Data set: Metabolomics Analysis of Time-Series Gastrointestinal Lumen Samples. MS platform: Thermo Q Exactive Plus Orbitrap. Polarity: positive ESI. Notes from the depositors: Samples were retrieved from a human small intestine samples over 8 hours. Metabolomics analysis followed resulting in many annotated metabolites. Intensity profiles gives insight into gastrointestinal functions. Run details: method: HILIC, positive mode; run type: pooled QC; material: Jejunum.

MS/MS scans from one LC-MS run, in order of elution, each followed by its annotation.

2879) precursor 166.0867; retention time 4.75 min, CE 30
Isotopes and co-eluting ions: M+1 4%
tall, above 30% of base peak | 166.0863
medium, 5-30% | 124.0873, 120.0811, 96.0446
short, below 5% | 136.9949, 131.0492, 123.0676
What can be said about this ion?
Likely formula C9H11NO2 ([M+H]+, ion C9H12NO2+).
Possible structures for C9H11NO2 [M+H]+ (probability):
- Phenylalanine, NC(Cc1ccccc1)C(=O)O (0.47)
- 2,3,5,6-tetrahydro-1H-indole-2-carboxylic acid, O=C(O)C1CC2=CCCC=C2N1 (0.04)
- other (0.49)

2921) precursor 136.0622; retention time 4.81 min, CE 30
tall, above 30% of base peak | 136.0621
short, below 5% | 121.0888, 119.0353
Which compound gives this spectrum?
Ion formula C5H6N5+; adduct and structure open.

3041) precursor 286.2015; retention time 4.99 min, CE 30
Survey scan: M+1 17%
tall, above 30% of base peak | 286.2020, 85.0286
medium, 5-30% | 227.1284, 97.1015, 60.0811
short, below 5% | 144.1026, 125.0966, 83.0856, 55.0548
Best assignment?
Ion formula C15H28NO4+; adduct and structure open.

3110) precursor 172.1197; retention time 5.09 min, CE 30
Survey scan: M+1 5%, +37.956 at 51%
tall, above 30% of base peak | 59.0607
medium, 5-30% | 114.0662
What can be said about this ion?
Ion formula C6H14N5O+; adduct and structure open.

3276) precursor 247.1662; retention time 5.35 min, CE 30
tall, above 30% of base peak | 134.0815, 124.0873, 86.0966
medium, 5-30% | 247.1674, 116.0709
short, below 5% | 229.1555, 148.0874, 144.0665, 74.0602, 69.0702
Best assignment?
Ion formula C11H23N2O4+; adduct and structure open. Class: Carboxylic acids and derivatives.

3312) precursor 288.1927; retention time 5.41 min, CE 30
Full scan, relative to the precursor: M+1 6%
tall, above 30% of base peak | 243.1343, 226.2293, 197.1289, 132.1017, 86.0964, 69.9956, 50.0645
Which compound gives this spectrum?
Ion formula C13H26N3O4+; adduct and structure open.

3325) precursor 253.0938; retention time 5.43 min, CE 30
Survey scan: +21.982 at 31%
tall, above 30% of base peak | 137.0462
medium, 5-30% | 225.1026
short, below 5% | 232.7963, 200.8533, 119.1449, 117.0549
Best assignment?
Ion formula C10H13N4O4+; adduct and structure open.
Possible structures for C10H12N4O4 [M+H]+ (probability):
- Deoxyinosine, O=c1[nH]cnc2c1ncn2C1CC(O)C(CO)O1 (0.21)
- O=c1[nH]cnc2c1ncn2C1OC(CO)CC1O (0.04)
- other (0.75)

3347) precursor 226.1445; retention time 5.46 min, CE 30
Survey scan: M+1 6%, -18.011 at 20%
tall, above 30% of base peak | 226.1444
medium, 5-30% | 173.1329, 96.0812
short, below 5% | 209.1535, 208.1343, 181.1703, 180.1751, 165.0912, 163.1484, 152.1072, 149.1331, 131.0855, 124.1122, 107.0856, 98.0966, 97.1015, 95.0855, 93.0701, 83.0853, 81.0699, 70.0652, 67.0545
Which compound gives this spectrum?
Ion formula C12H20NO3+; adduct and structure open.

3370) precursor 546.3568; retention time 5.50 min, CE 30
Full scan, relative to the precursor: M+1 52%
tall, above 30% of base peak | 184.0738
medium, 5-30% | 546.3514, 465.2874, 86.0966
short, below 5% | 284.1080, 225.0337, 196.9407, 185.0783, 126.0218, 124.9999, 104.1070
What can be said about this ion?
LPC 20:3, C28H52NO7P, [M+H]+; lysophosphatidylcholine by its class-specific fragments.

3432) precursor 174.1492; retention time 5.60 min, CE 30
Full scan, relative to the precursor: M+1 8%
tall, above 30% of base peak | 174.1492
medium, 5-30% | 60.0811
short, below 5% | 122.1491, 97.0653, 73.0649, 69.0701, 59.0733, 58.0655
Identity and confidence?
Ion formula C9H20NO2+; adduct and structure open. Class: Carboxylic acids and derivatives.

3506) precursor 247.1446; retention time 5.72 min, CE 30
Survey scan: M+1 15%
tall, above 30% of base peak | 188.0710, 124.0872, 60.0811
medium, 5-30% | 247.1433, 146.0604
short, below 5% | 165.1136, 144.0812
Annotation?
Ion formula C14H19N2O2+; adduct and structure open.

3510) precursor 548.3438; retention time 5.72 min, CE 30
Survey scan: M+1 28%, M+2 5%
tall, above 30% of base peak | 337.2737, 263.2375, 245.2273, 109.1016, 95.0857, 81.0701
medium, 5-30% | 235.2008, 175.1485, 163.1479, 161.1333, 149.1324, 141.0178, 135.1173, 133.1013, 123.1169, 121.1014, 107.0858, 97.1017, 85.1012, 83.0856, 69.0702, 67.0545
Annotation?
Likely formula C27H46O10 ([M+NH4]+, ion C27H50NO10+).

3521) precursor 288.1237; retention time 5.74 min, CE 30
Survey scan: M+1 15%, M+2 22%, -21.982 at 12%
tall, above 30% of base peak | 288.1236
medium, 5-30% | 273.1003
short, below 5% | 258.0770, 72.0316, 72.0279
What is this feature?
Likely formula C16H17NO4 ([M+H]+, ion C16H18NO4+).
Possible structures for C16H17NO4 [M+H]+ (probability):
- 7,8-dimethoxy-2,2-dimethyl-6H-pyrano[3,2-c]quinolin-5-one, COc1ccc2c3c(c(=O)[nH]c2c1OC)C=CC(C)(C)O3 (0.10)
- 1,2,5,8-tetramethoxy-9H-carbazole, COc1ccc2c([nH]c3c(OC)ccc(OC)c32)c1OC (0.10)
- 1,2,7,8-tetramethoxy-9H-carbazole, COc1ccc2c([nH]c3c(OC)c(OC)ccc32)c1OC (0.09)
- 1,2,4,8-tetramethoxy-9H-carbazole, COc1cc(OC)c2c([nH]c3c(OC)cccc32)c1OC (0.06)
- other (0.65)

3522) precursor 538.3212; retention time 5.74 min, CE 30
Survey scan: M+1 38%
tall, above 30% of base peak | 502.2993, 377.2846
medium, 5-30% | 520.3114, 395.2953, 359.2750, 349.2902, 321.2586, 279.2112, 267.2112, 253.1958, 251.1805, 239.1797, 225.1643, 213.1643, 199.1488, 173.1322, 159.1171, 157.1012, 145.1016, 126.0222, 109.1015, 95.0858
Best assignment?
Ion formula C29H48NO6S+; adduct and structure open.

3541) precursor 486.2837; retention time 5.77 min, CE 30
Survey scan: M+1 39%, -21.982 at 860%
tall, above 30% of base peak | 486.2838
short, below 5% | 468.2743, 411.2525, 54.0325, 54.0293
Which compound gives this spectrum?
Likely formula C26H41NO6 ([M+Na]+, ion C26H41NNaO6+).
Possible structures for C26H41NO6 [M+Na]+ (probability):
- CC(CCC(=O)NCC(=O)O)C1CCC2C3C(O)CC4CC(O)CCC4(C)C3CC(=O)C12C (in silico) (0.09)
- CC(CCC(=O)NCC(=O)O)C1CCC2C3C(=O)C(O)C4CC(O)CCC4(C)C3CCC12C (in silico) (0.03)
- other (0.88)

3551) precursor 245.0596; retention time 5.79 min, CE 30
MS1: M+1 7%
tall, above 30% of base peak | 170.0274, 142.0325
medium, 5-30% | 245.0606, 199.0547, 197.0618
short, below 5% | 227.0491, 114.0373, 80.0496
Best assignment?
Likely formula C9H12N2O4S ([M+H]+, ion C9H13N2O4S+). Class: Carboxylic acids and derivatives.
Possible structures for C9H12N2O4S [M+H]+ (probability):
- O=C(O)CNC(=O)C1CSC2CCC(=O)N21 (in silico) (0.13)
- Cc1sc(=O)n(CC(=O)NCC(=O)O)c1C (0.06)
- other (0.81)

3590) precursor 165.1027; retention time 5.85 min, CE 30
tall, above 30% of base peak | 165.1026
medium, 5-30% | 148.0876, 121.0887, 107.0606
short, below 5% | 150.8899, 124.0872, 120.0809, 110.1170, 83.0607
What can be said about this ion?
Ion formula C9H13N2O+; adduct and structure open.

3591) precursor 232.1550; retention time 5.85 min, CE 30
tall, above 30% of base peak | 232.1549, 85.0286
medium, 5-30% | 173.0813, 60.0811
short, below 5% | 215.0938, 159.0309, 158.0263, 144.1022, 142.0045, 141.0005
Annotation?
Ion formula C11H22NO4+; adduct and structure open.

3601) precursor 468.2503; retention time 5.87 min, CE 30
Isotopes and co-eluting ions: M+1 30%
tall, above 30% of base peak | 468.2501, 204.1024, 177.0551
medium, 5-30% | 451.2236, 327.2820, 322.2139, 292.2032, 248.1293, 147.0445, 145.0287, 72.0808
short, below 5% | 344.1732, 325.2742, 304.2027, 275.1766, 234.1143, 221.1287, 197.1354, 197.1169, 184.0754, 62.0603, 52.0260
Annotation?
Ion formula C26H34N3O5+; adduct and structure open.

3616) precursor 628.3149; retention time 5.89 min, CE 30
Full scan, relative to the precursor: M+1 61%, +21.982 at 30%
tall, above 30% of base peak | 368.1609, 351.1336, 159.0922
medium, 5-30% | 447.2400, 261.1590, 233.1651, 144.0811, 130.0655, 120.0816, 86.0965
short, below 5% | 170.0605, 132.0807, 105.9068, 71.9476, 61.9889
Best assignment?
Likely formula C35H41N5O6 ([M+H]+, ion C35H42N5O6+).
Possible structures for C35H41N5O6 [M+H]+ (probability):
- CCC(C)C(NC(=O)C(N)Cc1ccccc1)C(=O)NC(Cc1c[nH]c2ccccc12)C(=O)NC(Cc1ccc(O)cc1)C(=O)O (in silico) (0.09)
- CC(C)CC(NC(=O)C(N)Cc1ccccc1)C(=O)NC(Cc1c[nH]c2ccccc12)C(=O)NC(Cc1ccc(O)cc1)C(=O)O (in silico) (0.04)
- other (0.87)

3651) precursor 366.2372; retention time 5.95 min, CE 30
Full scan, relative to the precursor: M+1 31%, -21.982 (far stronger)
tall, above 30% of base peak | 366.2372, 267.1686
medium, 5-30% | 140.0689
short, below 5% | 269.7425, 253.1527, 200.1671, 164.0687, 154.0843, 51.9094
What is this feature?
Likely formula C17H33N3O4 ([M+Na]+, ion C17H33N3NaO4+).

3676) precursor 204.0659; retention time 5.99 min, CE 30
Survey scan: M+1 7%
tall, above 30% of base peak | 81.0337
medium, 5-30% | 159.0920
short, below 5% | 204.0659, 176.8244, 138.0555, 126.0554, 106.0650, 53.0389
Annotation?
The ion is best explained as C11H10NO3+.

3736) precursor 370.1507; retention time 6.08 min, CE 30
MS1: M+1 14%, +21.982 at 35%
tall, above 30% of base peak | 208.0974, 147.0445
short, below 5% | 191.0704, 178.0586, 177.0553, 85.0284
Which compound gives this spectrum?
Ion formula C17H24NO8+; adduct and structure open.

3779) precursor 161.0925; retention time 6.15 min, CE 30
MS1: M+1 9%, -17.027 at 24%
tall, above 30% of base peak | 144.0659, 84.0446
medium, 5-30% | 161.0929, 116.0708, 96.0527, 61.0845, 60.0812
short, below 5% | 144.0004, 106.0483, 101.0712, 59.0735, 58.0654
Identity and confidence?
Ion formula C6H13N2O3+; adduct and structure open. Class: Carboxylic acids and derivatives.

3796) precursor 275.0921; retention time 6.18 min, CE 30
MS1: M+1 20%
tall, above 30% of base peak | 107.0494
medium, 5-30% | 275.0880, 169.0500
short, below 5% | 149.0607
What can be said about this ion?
[M+H]+ of C15H14O5: phloretin, O=C(CCc1ccc(O)cc1)c1c(O)cc(O)cc1O.
Possible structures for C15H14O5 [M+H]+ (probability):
- phloretin, O=C(CCc1ccc(O)cc1)c1c(O)cc(O)cc1O (0.94)
- other (0.06)
